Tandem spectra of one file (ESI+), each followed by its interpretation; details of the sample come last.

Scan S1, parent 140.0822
mz 98.071 intens 100 <C4H8N3+>
mz 122.072 intens 34 <C6H8N3+>
mz 140.082 intens 19 <precursor>
mz 58.029 intens 19 <C2H4NO+>
mz 58.065 intens 12 <C3H8N+>
mz 99.056 intens 12 <C4H7N2O+>
mz 71.061 intens 11 <C3H7N2+>
mz 95.061 intens 6 <C5H7N2+>
mz 56.050 intens 6 <C3H6N+>
mz 97.076 intens 6 <C5H9N2+>
Assignment: Ion C6H10N3O+, likely [M+H]+ of C6H9N3O; structure open. (p = 0.94). Observed at 9.6 min.

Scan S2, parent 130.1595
mz 130.159 intens 100 <precursor>
mz 88.112 intens 42 <C5H14N+>
mz 72.081 intens 15 <C4H10N+>
mz 57.070 intens 9 <C4H9+>
mz 74.097 intens 8 <C4H12N+>
mz 85.076 intens 8
mz 74.024 intens 7
mz 59.061 intens 5
mz 84.081 intens 5
mz 112.051 intens 4
Assignment: The ion is C8H20N+. (p = 1.00). Observed at 9.6 min.

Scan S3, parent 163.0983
mz 122.072 intens 100 <C6H8N3+>
mz 54.034 intens 74 <C3H4N+>
mz 81.045 intens 74 <C4H5N2+>
mz 82.053 intens 65
mz 163.098 intens 54 <precursor>
mz 123.079 intens 43 <C6H9N3+•>
mz 136.087 intens 20 <C7H10N3+>
mz 95.061 intens 13 <C5H7N2+>
mz 140.082 intens 7
mz 97.076 intens 4 <C5H9N2+>
Assignment: The ion is C8H11N4+. (p = 1.00). Observed at 9.7 min.

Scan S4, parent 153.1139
mz 112.087 intens 100 <C5H10N3+>
mz 153.114 intens 59 <precursor>
mz 110.072 intens 36 <C5H8N3+>
mz 136.087 intens 26 <C7H10N3+>
mz 111.092 intens 24 <C6H11N2+>
mz 70.065 intens 24 <C4H8N+>
mz 111.080 intens 19
mz 95.061 intens 19 <C5H7N2+>
mz 85.076 intens 17 <C4H9N2+>
mz 71.061 intens 10 <C3H7N2+>
Assignment: The ion is C7H13N4+. (p = 0.98). Observed at 9.6 min.

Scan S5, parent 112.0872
mz 112.087 intens 100 <precursor>
mz 71.061 intens 15 <C3H7N2+>
mz 70.065 intens 15 <C4H8N+>
mz 85.076 intens 8 <C4H9N2+>
mz 95.061 intens 8 <C5H7N2+>
mz 83.061 intens 3 <C4H7N2+>
mz 68.050 intens 3 <C4H6N+>
mz 54.034 intens 3 <C3H4N+>
mz 56.050 intens 2 <C3H6N+>
mz 97.064 intens 1
Assignment: The ion is C5H10N3+. (p = 1.00). Observed at 9.7 min.

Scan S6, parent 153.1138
mz 112.087 intens 100 <C5H10N3+>
mz 153.114 intens 48 <precursor>
mz 110.072 intens 43 <C5H8N3+>
mz 70.065 intens 30 <C4H8N+>
mz 111.092 intens 29 <C6H11N2+>
mz 136.087 intens 25 <C7H10N3+>
mz 95.061 intens 24 <C5H7N2+>
mz 111.080 intens 23
mz 85.076 intens 18 <C4H9N2+>
mz 71.060 intens 12 <C3H7N2+>
Assignment: The ion is C7H13N4+. (p = 1.00). Observed at 9.7 min.

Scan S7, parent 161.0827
mz 120.056 intens 100 <C6H6N3+>
mz 161.083 intens 99 <precursor>
mz 121.064 intens 64 <C6H7N3+•>
mz 79.029 intens 38 <C4H3N2+>
mz 93.045 intens 33 <C5H5N2+>
mz 134.072 intens 16 <C7H8N3+>
mz 68.050 intens 13 <C4H6N+>
mz 138.066 intens 10
mz 67.029 intens 7 <C3H3N2+>
mz 66.034 intens 5 <C4H4N+>
Assignment: The ion is C8H9N4+. (p = 1.00). Observed at 9.7 min.

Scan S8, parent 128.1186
mz 111.092 intens 100 <C6H11N2+>
mz 70.065 intens 63 <C4H8N+>
mz 85.076 intens 36 <C4H9N2+>
mz 128.118 intens 14 <precursor>
mz 59.061 intens 9 <C2H7N2+>
mz 60.045 intens 2
mz 83.061 intens 2
mz 87.092 intens 1
mz 82.065 intens 1
mz 86.071 intens 1
Assignment: The ion is C6H14N3+. (p = 1.00). Observed at 9.7 min.
Possible structures for C6H13N3 [M+H]+ (probability): 2-(2-methyl-4,5-dihydroimidazol-1-yl)ethanamine, CC1=NCCN1CCN: 0.10; other: 0.90

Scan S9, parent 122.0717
mz 122.072 intens 100 <precursor>
mz 81.045 intens 36 <C4H5N2+>
mz 54.034 intens 12 <C3H4N+>
mz 95.061 intens 9 <C5H7N2+>
mz 82.053 intens 8
mz 105.070 intens 8
mz 105.045 intens 3 <C6H5N2+>
mz 68.050 intens 2 <C4H6N+>
mz 104.071 intens 2
mz 56.050 intens 1
Assignment: The ion is C6H8N3+. (p = 1.00). Observed at 9.6 min.

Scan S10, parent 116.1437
mz 116.144 intens 100 <precursor>
mz 74.097 intens 42 <C4H12N+>
mz 98.097 intens 16
mz 70.065 intens 6
mz 72.081 intens 3 <C4H10N+>
mz 81.070 intens 2
mz 60.045 intens 2
mz 58.065 intens 2
mz 75.055 intens 1
mz 59.061 intens 1
Assignment: Ion C7H18N+, likely [M+H]+ of C7H17N; structure open. Likely class: Organonitrogen compounds. (p = 0.98). Observed at 9.7 min.
Possible structures for C7H17N [M+H]+ (probability): N,N-diethylpropan-2-amine, CCN(CC)C(C)C: 0.10; CCCN(CC)CC: 0.06; other: 0.84

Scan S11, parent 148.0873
mz 148.087 intens 100 <precursor>
mz 107.061 intens 60 <C6H7N2+>
mz 66.034 intens 22 <C4H4N+>
mz 67.029 intens 18 <C3H3N2+>
mz 105.070 intens 11
mz 108.068 intens 5
mz 125.071 intens 5
mz 80.049 intens 3 <C5H6N+>
mz 66.021 intens 3
mz 121.076 intens 3 <C7H9N2+>
Assignment: The ion is C8H10N3+. (p = 1.00). Observed at 9.7 min.

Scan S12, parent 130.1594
mz 130.159 intens 100 <precursor>
mz 88.112 intens 42 <C5H14N+>
mz 72.081 intens 14 <C4H10N+>
mz 74.097 intens 9 <C4H12N+>
mz 57.070 intens 9 <C4H9+>
mz 85.076 intens 7
mz 74.024 intens 7
mz 59.061 intens 5
mz 112.051 intens 5
mz 84.081 intens 3
Assignment: The ion is C8H20N+. (p = 1.00). Observed at 9.7 min.

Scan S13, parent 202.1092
mz 161.082 intens 100 <C8H9N4+>
mz 202.109 intens 25 <precursor>
mz 120.056 intens 25 <C6H6N3+>
mz 93.045 intens 11 <C5H5N2+>
mz 179.093 intens 9
mz 121.064 intens 8
mz 79.029 intens 7 <C4H3N2+>
mz 134.071 intens 5 <C7H8N3+>
mz 68.050 intens 4
mz 175.098 intens 3
Assignment: The ion is C10H12N5+. (p = 0.99). Observed at 9.6 min.

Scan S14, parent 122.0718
mz 122.072 intens 100 <precursor>
mz 81.045 intens 35 <C4H5N2+>
mz 54.034 intens 13 <C3H4N+>
mz 95.061 intens 10 <C5H7N2+>
mz 82.053 intens 7
mz 105.070 intens 6
mz 68.050 intens 2 <C4H6N+>
mz 105.045 intens 2 <C6H5N2+>
mz 104.071 intens 1
mz 80.050 intens 1
Assignment: The ion is C6H8N3+. (p = 1.00). Observed at 9.7 min.

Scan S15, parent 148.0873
mz 148.087 intens 100 <precursor>
mz 107.061 intens 65 <C6H7N2+>
mz 66.034 intens 24 <C4H4N+>
mz 67.029 intens 16 <C3H3N2+>
mz 105.070 intens 11
mz 108.068 intens 6
mz 125.071 intens 5
mz 80.050 intens 3
mz 121.077 intens 2
mz 124.968 intens 2
Assignment: The ion is C8H10N3+. (p = 1.00). Observed at 9.6 min.

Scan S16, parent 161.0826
mz 120.056 intens 100 <C6H6N3+>
mz 161.083 intens 80 <precursor>
mz 121.064 intens 65 <C6H7N3+•>
mz 79.029 intens 37 <C4H3N2+>
mz 93.045 intens 30 <C5H5N2+>
mz 134.072 intens 15 <C7H8N3+>
mz 68.050 intens 13 <C4H6N+>
mz 67.029 intens 9 <C3H3N2+>
mz 138.066 intens 7
mz 122.071 intens 5 <C6H8N3+>
Assignment: The ion is C8H9N4+. (p = 1.00). Observed at 9.6 min.

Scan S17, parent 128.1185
mz 111.092 intens 100 <C6H11N2+>
mz 70.065 intens 50 <C4H8N+>
mz 85.076 intens 33 <C4H9N2+>
mz 128.118 intens 15 <precursor>
mz 59.061 intens 8 <C2H7N2+>
mz 58.065 intens 2
mz 86.060 intens 2
mz 82.065 intens 2
mz 60.045 intens 1
mz 83.060 intens 1
Assignment: Ion C6H14N3+, likely [M+H]+ of C6H13N3; structure open. (p = 0.91). Observed at 9.6 min.
Possible structures for C6H13N3 [M+H]+ (probability): 2-(2-methyl-4,5-dihydroimidazol-1-yl)ethanamine, CC1=NCCN1CCN: 0.23; (2-methyl-1,4,5,6-tetrahydropyrimidin-6-yl)methanamine, CC1=NCCC(CN)N1: 0.06; 2,6-dimethyl-1,4,5,6-tetrahydropyrimidin-4-amine, CC1=NC(N)CC(C)N1: 0.04; other: 0.67

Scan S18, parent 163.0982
mz 122.072 intens 100 <C6H8N3+>
mz 54.034 intens 97 <C3H4N+>
mz 81.045 intens 76 <C4H5N2+>
mz 82.053 intens 68
mz 163.098 intens 50 <precursor>
mz 123.079 intens 34 <C6H9N3+•>
mz 136.087 intens 18 <C7H10N3+>
mz 95.060 intens 13 <C5H7N2+>
mz 97.076 intens 6 <C5H9N2+>
mz 140.082 intens 5
Assignment: The ion is C8H11N4+. (p = 1.00). Observed at 9.6 min.

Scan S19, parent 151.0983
mz 111.079 intens 100
mz 151.098 intens 66 <precursor>
mz 110.072 intens 48 <C5H8N3+>
mz 69.045 intens 18 <C3H5N2+>
mz 124.087 intens 11 <C6H10N3+>
mz 134.072 intens 10 <C7H8N3+>
mz 93.045 intens 9 <C5H5N2+>
mz 83.061 intens 8 <C4H7N2+>
mz 68.050 intens 8 <C4H6N+>
mz 109.076 intens 5 <C6H9N2+>
Assignment: The ion is C7H11N4+. (p = 0.99). Observed at 9.7 min.

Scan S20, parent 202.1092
mz 161.082 intens 100 <C8H9N4+>
mz 120.056 intens 28 <C6H6N3+>
mz 202.109 intens 20 <precursor>
mz 93.045 intens 18 <C5H5N2+>
mz 79.029 intens 11 <C4H3N2+>
mz 179.093 intens 9
mz 121.064 intens 9
mz 134.071 intens 7 <C7H8N3+>
mz 68.050 intens 7 <C4H6N+>
mz 96.045 intens 4
Assignment: The ion is C10H12N5+. (p = 1.00). Observed at 9.7 min.

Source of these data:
Sample origin: Mus musculus
Instrument: Q Exactive
Study: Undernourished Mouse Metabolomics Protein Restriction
